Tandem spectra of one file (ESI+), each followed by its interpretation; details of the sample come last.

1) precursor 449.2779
70.0654:203[C4H8N+] 72.0810:76[C4H10N+] 86.0965:999[C5H12N+] 120.0808:501 128.1069:50[C7H14NO+] 143.1179:158[C7H15N2O+] 159.0918:80[C10H11N2+] 170.0600:76[C11H8NO+] 171.1127:109[C8H15N2O2+] 279.1699:130[C15H23N2O3+]
Call: Likely formula C23H36N4O5 ([M+H]+, ion C23H37N4O5+). Likely class: Polypeptides. It comes off at 3.0 min.

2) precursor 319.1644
70.0655:57[C4H8N+] 86.0965:140[C5H12N+] 148.0756:847[C9H10NO+] 149.0786:62 166.0863:999[C9H12NO2+] 167.0899:98 194.0812:501[C10H12NO3+] 273.1594:303[C16H21N2O2+ loss of CH2O2] 274.1631:63 301.1537:161[C17H21N2O3+ loss of H2O]
Call: Likely formula C17H22N2O4 ([M+H]+, ion C17H23N2O4+). It comes off at 3.0 min.

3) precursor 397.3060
70.0654:298[C4H8N+] 72.0810:725[C4H10N+] 81.0700:152[C6H9+] 86.0965:389[C5H12N+] 120.0807:197 344.2579:301[C22H34NO2+ loss of 2 H2O + NH3] 361.2849:571[C22H37N2O2+ loss of 2 H2O] 379.2954:999[C22H39N2O3+ loss of H2O] 380.2990:298 397.3064:706[C22H41N2O4+ (precursor)]
Call: Likely formula C22H40N2O4 ([M+H]+, ion C22H41N2O4+). It comes off at 3.0 min.

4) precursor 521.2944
70.0654:336[C4H8N+] 72.0810:129[C4H10N+] 86.0965:999[C5H12N+] 120.0807:806 136.0757:159 215.1391:317[C10H19N2O3+] 243.1334:162[C11H19N2O4+] 249.1230:104[C13H17N2O3+] 277.1179:98[C14H17N2O4+] 279.1698:159[C15H23N2O3+]
Call: Composition C26H41N4O7+; not identified further. It comes off at 3.0 min.

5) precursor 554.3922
70.0654:811[C4H8N+] 72.0810:244[C4H10N+] 86.0965:999[C5H12N+] 120.0807:411 183.1492:190[C10H19N2O+] 197.1283:197[C10H17N2O2+] 211.1440:252[C11H19N2O2+] 215.1391:340[C10H19N2O3+] 227.1753:224[C12H23N2O2+] 229.1544:401[C11H21N2O3+]
Call: Likely formula C28H51N5O6 ([M+H]+, ion C28H52N5O6+). Likely class: Polypeptides. It comes off at 3.0 min.

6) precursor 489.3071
70.0654:999[C4H8N+] 71.0687:37 86.0965:321[C5H12N+] 120.0807:47 159.0916:33 199.1803:92[C11H23N2O+] 227.1753:36 229.1545:47[C11H21N2O3+] 263.1385:854[C14H19N2O3+] 264.1418:128
Call: Composition C26H41N4O5+; not identified further. Likely class: Polypeptides. It comes off at 3.0 min.

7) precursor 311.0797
92.0494:190[C6H6N+] 108.0443:317[C6H6NO+] 155.0689:46 156.0113:655[C6H6NO2S+] 156.0768:739[C6H10N3O2+] 157.0148:49 157.0807:56 218.0229:121[C6H8N3O4S+ loss of C6H7N] 245.1030:179[C12H13N4O2+ loss of H2O2S] 311.0799:999[C12H15N4O4S+ (precursor)]
Call: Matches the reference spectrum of Sulfadimethoxine. Formula C12H14N4O4S, ion [M+H]+, structure COc1cc(NS(=O)(=O)c2ccc(N)cc2)nc(OC)n1. Ambiguous: Sulfadoxine (COc1ncnc(NS(=O)(=O)c2ccc(N)cc2)c1OC) fits too. Class: Benzene and substituted derivatives. It comes off at 3.1 min.

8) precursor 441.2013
70.0654:22 72.0810:30 86.0964:36 89.1073:28 145.0283:223[C9H5O2+] 177.0544:999[C10H9O3+ feruloyl acylium] 178.0578:109 248.1277:39[C14H18NO3+ from *CCCCNC(=O)C=Cc1ccc(O)c(OC)c1] 265.1541:286[C14H21N2O3+ from *NCCCCNC(=O)C=Cc1ccc(O)c(OC)c1] 266.1572:46
Call: Diferuloyl putrescine, C24H28N2O6, [M+H]+, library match (level 2). SMILES COc1cc(C=CC(=O)NCCCCNC(=O)C=Cc2ccc(O)c(OC)c2)ccc1O. Compound class: Benzenoids > Phenols. It comes off at 3.1 min.

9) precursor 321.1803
86.0965:282[C5H12N+] 108.0807:572[C7H10N+] 120.0807:253 126.0913:463[C7H12NO+] 150.0913:822[C9H12NO+] 168.1018:999[C9H14NO2+] 178.0861:659[C10H12NO2+] 196.0968:330[C10H14NO3+] 275.1750:372[C16H23N2O2+ loss of CH2O2] 303.1694:344[C17H23N2O3+ loss of H2O]
Call: Likely formula C17H24N2O4 ([M+H]+, ion C17H25N2O4+). It comes off at 3.1 min.

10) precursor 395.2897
70.0654:694[C4H8N+] 72.0810:608[C4H10N+] 86.0964:651[C5H12N+] 120.0806:243 175.0751:248[C11H11O2+] 201.0909:376[C13H13O2+] 271.1684:349 342.2427:495[C22H32NO2+ loss of 2 H2O + NH3] 359.2688:999[C22H35N2O2+ loss of 2 H2O] 377.2801:320[C22H37N2O3+ loss of H2O]
Call: Likely formula C22H38N2O4 ([M+H]+, ion C22H39N2O4+). It comes off at 3.1 min.

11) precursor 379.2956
69.0337:315[C4H5O+] 70.0654:138[C4H8N+] 72.0810:999[C4H10N+] 81.0700:167[C6H9+] 86.0965:264[C5H12N+] 89.1073:642[C4H13N2+] 95.0855:149[C7H11+] 344.2562:158 361.2843:401[C22H37N2O2+ loss of H2O] 379.2953:281[C22H39N2O3+ (precursor)]
Call: Ion formula probably C22H39N2O3+. It comes off at 3.2 min.

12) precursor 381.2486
59.0496:999[C3H7O+] 60.0529:28 70.0654:43 72.0810:31 86.0965:77 103.0754:154[C5H11O2+] 117.0911:59[C6H13O2+] 120.0806:28 131.0702:820[C6H11O3+] 132.0736:51
Call: Likely formula C18H36O8 ([M+H]+, ion C18H37O8+). Likely class: Organooxygen compounds. It comes off at 3.3 min.
Structure candidates for C18H36O8 [M+H]+, most likely first: 18% CC(O)COC(C)COC(C)COC(C)COC(C)COC(C)C(=O)O (in silico); 5% CC(O)COC(C)COC(C)COC(C)C(=O)OC(C)COC(C)CO; 3% CC(O)COC(C)COC(C)COC(C)COC(C)COCCC(=O)O; 74% other

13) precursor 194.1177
58.0656:160[C3H8N+] 59.0497:36[C3H7O+] 89.0596:45 93.0699:45[C7H9+] 135.0439:540[C8H7O2+ loss of C3H9N] 135.1166:59[C10H15+ loss of CHNO2] 136.0474:46 145.0282:63 177.0544:100 194.1173:999[C11H16NO2+ (precursor)]
Call: Composition C11H16NO2+; not identified further. It comes off at 3.4 min.
Structure candidates for C11H16NO2 [M]+, most likely first: 15% (4-carboxyphenyl)methyl-trimethylazanium, C[N+](C)(C)Cc1ccc(C(=O)O)cc1; 85% other

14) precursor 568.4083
70.0654:652[C4H8N+] 72.0810:75[C4H10N+] 86.0965:587[C5H12N+] 89.0597:61 120.0806:85 199.1805:225[C11H23N2O+] 227.1754:238[C12H23N2O2+] 229.1546:999[C11H21N2O3+] 230.1579:107 342.2388:60[C17H32N3O4+]
Call: Likely formula C29H53N5O6 ([M+H]+, ion C29H54N5O6+). It comes off at 3.4 min.

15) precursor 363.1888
57.0704:101[C4H9+] 81.0699:64[C6H9+] 86.0964:103[C5H12N+] 95.0854:70[C7H11+] 149.0233:99[C8H5O3+] 167.0696:68[C9H11O3+] 204.0987:82[C10H15NNaO2+] 250.1047:693[C11H17NNaO4+] 251.1081:89 363.1882:999[C17H28N2NaO5+ (precursor)]
Call: Likely formula C17H28N2O5 ([M+Na]+, ion C17H28N2NaO5+). Likely class: Carboxylic acids and derivatives. It comes off at 3.4 min.

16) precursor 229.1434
81.0700:219[C6H9+] 105.0699:157[C8H9+] 119.0854:141[C9H11+] 123.1167:197[C9H15+] 147.1167:939[C11H15+ loss of CH6O4] 148.1201:125 157.1012:162[C12H13+ loss of H8O4] 165.1274:472[C11H17O+ loss of CH2O2 + H2O] 175.1117:220[C12H15O+ loss of 3 H2O] 229.1433:999[C12H21O4+ (precursor)]
Call: Level 3: C12H20O4 | [M+H]+ | FA 12:2;O2 or isomer. Class: fatty acid. It comes off at 3.5 min.

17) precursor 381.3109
72.0810:999[C4H10N+] 81.0700:67[C6H9+] 89.1073:689[C4H13N2+] 95.0855:78[C7H11+] 98.0600:79[C5H8NO+] 229.1950:86 346.2734:144[C22H36NO2+ loss of H2O + NH3] 363.3005:360[C22H39N2O2+ loss of H2O] 364.3064:90 381.3106:202[C22H41N2O3+ (precursor)]
Call: Likely formula C22H40N2O3 ([M+H]+, ion C22H41N2O3+). It comes off at 3.5 min.
Structure candidates for C22H40N2O3 [M+H]+, most likely first: 11% CCCCCC(O)C=CC1CCC(=O)C1CCCCC(=O)NCCCCN (in silico); 89% other

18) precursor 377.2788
70.0655:247[C4H8N+] 72.0811:728[C4H10N+] 81.0701:203[C6H9+] 93.0702:176[C7H9+] 95.0857:172[C7H11+] 109.1011:151[C8H13+] 149.1326:148[C11H17+] 342.2436:244[C22H32NO2+ loss of H2O + NH3] 359.2690:314[C22H35N2O2+ loss of H2O] 377.2791:999[C22H37N2O3+ (precursor)]
Call: Composition C22H37N2O3+; not identified further. It comes off at 3.6 min.

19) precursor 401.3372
72.0811:664[C4H10N+] 73.0651:83[C4H9O+] 95.0855:102[C7H11+] 109.1012:77[C8H13+] 348.2896:117[C22H38NO2+ loss of 2 H2O + NH3] 365.3164:121[C22H41N2O2+ loss of 2 H2O] 366.2991:225[C22H40NO3+ loss of H2O + NH3] 383.3269:200[C22H43N2O3+ loss of H2O] 384.3120:72[C22H42NO4+ loss of NH3] 401.3374:999[C22H45N2O4+ (precursor)]
Call: Likely formula C22H44N2O4 ([M+H]+, ion C22H45N2O4+). It comes off at 3.6 min.

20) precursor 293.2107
58.0656:340 81.0699:453[C6H9+] 93.0699:269[C7H9+] 95.0855:352[C7H11+] 107.0856:296[C8H11+] 119.0856:272[C9H11+] 133.1014:332[C10H13+] 151.1121:277[C10H15O+] 275.2003:999[C18H27O2+ loss of H2O] 293.2104:513[C18H29O3+ (precursor)]
Call: Composition C18H29O3+; not identified further. Likely class: Fatty Acyls. It comes off at 3.6 min.

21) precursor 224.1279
58.0657:99[C3H8N+] 93.0699:287[C7H9+] 113.9638:195 121.0649:201[C8H9O+] 141.9586:233 155.9747:144 159.9691:209 165.0547:380[C9H9O3+ loss of C3H9N] 200.9724:108 224.1283:999[C12H18NO3+ (precursor)]
Call: Composition C12H18NO3+; not identified further. It comes off at 3.6 min.

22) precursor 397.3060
70.0655:355[C4H8N+] 72.0810:707[C4H10N+] 81.0701:147[C6H9+] 86.0965:136[C5H12N+] 95.0856:171[C7H11+] 344.2588:149[C22H34NO2+ loss of 2 H2O + NH3] 360.2730:117 361.2839:307[C22H37N2O2+ loss of 2 H2O] 379.2962:267[C22H39N2O3+ loss of H2O] 397.3064:999[C22H41N2O4+ (precursor)]
Call: Likely formula C22H40N2O4 ([M+H]+, ion C22H41N2O4+). It comes off at 3.6 min.

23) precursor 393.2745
70.0654:999[C4H8N+] 87.0918:449[C4H11N2+] 88.0758:181[C4H10NO+] 107.0855:114[C8H11+] 121.1013:112[C9H13+] 328.2268:168[C21H30NO2+ loss of CH7NO2] 357.2538:325[C22H33N2O2+ loss of 2 H2O] 375.2640:519[C22H35N2O3+ loss of H2O] 376.2686:133 393.2751:296[C22H37N2O4+ (precursor)]
Call: Likely formula C22H36N2O4 ([M+H]+, ion C22H37N2O4+). It comes off at 3.6 min.

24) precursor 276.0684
200.0289:762[C12H8OS+•] 202.0322:263[C11H8NOS+ loss of C3H6O2] 216.0243:206[C12H8O2S+•] 216.0481:248[C12H10NOS+ loss of C2H4O2] 217.0320:999[C12H9O2S+ loss of C2H5NO] 218.0377:276 231.0475:834[C13H11O2S+ loss of CH3NO] 244.0424:678[C13H10NO2S+ loss of CH4O] 259.0418:349[C14H11O3S+ loss of NH3] 276.0686:548[C14H14NO3S+ (precursor)]
Call: Composition C14H14NO3S+; not identified further. It comes off at 3.6 min.

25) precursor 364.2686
81.0702:188[C6H9+] 109.1014:172[C8H13+] 121.1013:175[C9H13+] 257.1899:175 275.2001:831[C18H27O2+ loss of H11NO4] 276.2032:223 293.2104:999[C18H29O3+ loss of H9NO3] 294.2136:251 311.2209:333[C18H31O4+ loss of 2 H2O + NH3] 347.2697:284
Call: Likely formula C18H34O6 ([M+NH4]+, ion C18H38NO6+). Likely class: Fatty Acyls. It comes off at 3.6 min.
Structure candidates for C18H34O6 [M+NH4]+, most likely first: 46% Phloionic acid, O=C(O)CCCCCCCC(O)C(O)CCCCCCCC(=O)O; 54% other

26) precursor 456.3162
57.0341:30 59.0496:783[C3H7O+] 86.0965:29 103.0754:130[C5H11O2+] 117.0910:106[C6H13O2+] 131.0703:999[C6H11O3+] 132.0736:64 147.0440:138[C9H7O2+] 175.1332:37 189.1121:36
Call: Likely formula C21H42O9 ([M+NH4]+, ion C21H46NO9+). Likely class: Organooxygen compounds. It comes off at 3.6 min.
Structure candidates for C21H42O9 [M+NH4]+, most likely first: 15% CC(O)COC(C)COC(C)COC(C)COC(C)COC(C)COC(C)C(=O)O (in silico); 5% CC(O)COC(C)COC(C)COC(C)COC(C)COC(C)COCCC(=O)O; 80% other

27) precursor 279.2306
67.0546:636[C5H7+] 81.0700:893[C6H9+] 95.0855:999[C7H11+] 109.1012:719[C8H13+] 121.1011:248[C9H13+] 124.0868:371 149.0236:367 156.0113:275 204.0436:682 279.2308:532[C18H31O2+ (precursor)]
Call: Precursor ion composition C18H31O2+; no structure assigned. It comes off at 3.7 min.

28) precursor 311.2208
67.0546:250[C5H7+] 81.0700:409[C6H9+] 93.0699:189[C7H9+] 95.0855:315[C7H11+] 109.1012:252[C8H13+] 121.1011:272[C9H13+] 133.1011:195[C10H13+] 275.2000:583[C18H27O2+ loss of 2 H2O] 293.2104:999[C18H29O3+ loss of H2O] 294.2138:210
Call: Composition C18H31O4+; not identified further. May be an in-source fragment of scan 25. It comes off at 3.7 min.

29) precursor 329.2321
81.0700:190[C6H9+] 95.0855:148[C7H11+] 109.1013:112[C8H13+] 121.1012:139[C9H13+] 153.0909:109[C9H13O2+] 275.2000:530[C18H27O2+ loss of 3 H2O] 276.2038:123 293.2104:999[C18H29O3+ loss of 2 H2O] 294.2137:228 311.2207:126[C18H31O4+ loss of H2O]
Call: Composition C18H33O5+; not identified further. Likely class: Fatty Acyls. It comes off at 3.7 min.

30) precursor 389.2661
81.0701:166[C6H9+] 95.0857:165[C7H11+] 131.0857:167[C10H11+] 159.1167:176[C12H15+] 197.1326:521[C15H17+] 211.1480:158[C16H19+] 353.2480:661[C24H33O2+ loss of 2 H2O] 354.2516:285 371.2582:999[C24H35O3+ loss of H2O] 372.2614:330
Call: The ion is best explained as C24H37O4+. It comes off at 3.7 min.

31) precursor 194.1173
58.0656:143[C3H8N+] 81.0700:31[C6H9+] 89.0597:52 135.0440:455[C8H7O2+ loss of C3H9N] 136.0476:44 145.0281:55 168.0979:35 177.0546:98 177.1029:39 194.1174:999[C11H16NO2+ (precursor)]
Call: Composition C11H16NO2+; not identified further. It comes off at 3.7 min.
Structure candidates for C11H16NO2 [M]+, most likely first: 15% (4-carboxyphenyl)methyl-trimethylazanium, C[N+](C)(C)Cc1ccc(C(=O)O)cc1; 85% other

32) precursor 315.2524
67.0545:289[C5H7+] 81.0700:553[C6H9+] 95.0855:638[C7H11+] 109.1011:414[C8H13+] 121.1011:207[C9H13+] 123.1167:213[C9H15+] 135.1167:186[C10H15+] 261.2209:301[C18H29O+ loss of 3 H2O] 279.2312:999[C18H31O2+ loss of 2 H2O] 280.2346:236
Call: Likely formula C18H34O4 ([M+H]+, ion C18H35O4+). It comes off at 3.7 min.
Structure candidates for C18H34O4 [M+H]+, most likely first: 10% 18-hydroxy-(9,10)-epoxy-octadecanoate, O=C(O)CCCCCCCC1OC1CCCCCCCCO; 90% other

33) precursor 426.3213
107.0855:87[C8H11+] 147.1167:91[C11H15+] 159.1169:82[C12H15+] 161.1325:87[C12H17+] 247.1691:118 261.1844:118 355.2632:501[C24H35O2+ loss of H9NO3] 356.2666:143 373.2737:999[C24H37O3+ loss of 2 H2O + NH3] 374.2770:279
Call: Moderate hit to cholic acid, CC(CCC(=O)O)C1CCC2C3C(O)CC4CC(O)CCC4(C)C3CC(O)C12C; C24H40O5 as [M+NH4]+. The formula is firmer than the structure. (Lipids and lipid-like molecules / Steroids and steroid derivatives). It comes off at 3.8 min.

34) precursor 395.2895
70.0655:276[C4H8N+] 137.0597:999[C8H9O2+] 163.0753:384[C10H11O2+] 177.0910:241[C11H13O2+] 289.2154:116[C19H29O2+] 317.2108:822[C20H29O3+ loss of C2H10N2O] 335.2212:409[C20H31O4+ loss of C2H8N2] 359.2697:118[C22H35N2O2+ loss of 2 H2O] 377.2784:154[C22H37N2O3+ loss of H2O] 395.2903:307[C22H39N2O4+ (precursor)]
Call: Ion formula probably C22H39N2O4+. It comes off at 3.8 min.

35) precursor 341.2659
81.0701:64[C6H9+] 95.0856:62[C7H11+] 109.1011:76[C8H13+] 121.1012:47[C9H13+] 123.1166:37[C9H15+] 135.1165:41[C10H15+] 137.1325:40[C10H17+] 149.1319:30[C11H17+] 305.2458:34[C20H33O2+ loss of 2 H2O] 341.2662:999[C20H37O4+ (precursor)]
Call: Composition C20H37O4+; not identified further. It comes off at 3.8 min.

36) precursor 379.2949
67.0546:90[C5H7+] 72.0811:649[C4H10N+] 81.0700:100[C6H9+] 95.0855:120[C7H11+] 109.1012:81[C8H13+] 245.1899:62[C17H25O+] 344.2582:134[C22H34NO2+ loss of H2O + NH3] 361.2851:187[C22H37N2O2+ loss of H2O] 362.2664:145 379.2955:999[C22H39N2O3+ (precursor)]
Call: Likely formula C22H38N2O3 ([M+H]+, ion C22H39N2O3+). It comes off at 3.8 min.

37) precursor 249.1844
67.0546:217[C5H7+] 79.0545:266[C6H7+] 81.0701:201[C6H9+] 93.0699:447[C7H9+] 95.0855:200[C7H11+] 107.0856:396[C8H11+] 121.1012:832[C9H13+] 135.1167:277[C10H15+] 137.0961:154[C9H13O+] 249.1847:999[C16H25O2+ (precursor)]
Call: Composition C16H25O2+; not identified further. It comes off at 3.8 min.

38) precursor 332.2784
60.0449:845[C2H6NO+] 67.0546:505[C5H7+] 81.0701:841[C6H9+] 95.0855:720[C7H11+] 109.1012:443[C8H13+] 113.0962:384[C7H13O+] 149.0598:731 279.2311:999[C18H31O2+ loss of 2 H2O + NH3] 314.2682:485[C18H36NO3+ loss of H2O] 332.2803:511[C18H38NO4+ (precursor)]
Call: Likely formula C18H37NO4 ([M+H]+, ion C18H38NO4+). It comes off at 3.8 min.

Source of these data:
Organism or sample type: Mus musculus
Acquired on: Q Exactive
Preparation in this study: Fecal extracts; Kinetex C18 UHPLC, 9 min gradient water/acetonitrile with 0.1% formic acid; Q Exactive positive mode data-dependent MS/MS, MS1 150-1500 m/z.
Run details: method: C18 UHPLC, Q Exactive, positive mode; material: feces; strain: C57BL/6N
Title: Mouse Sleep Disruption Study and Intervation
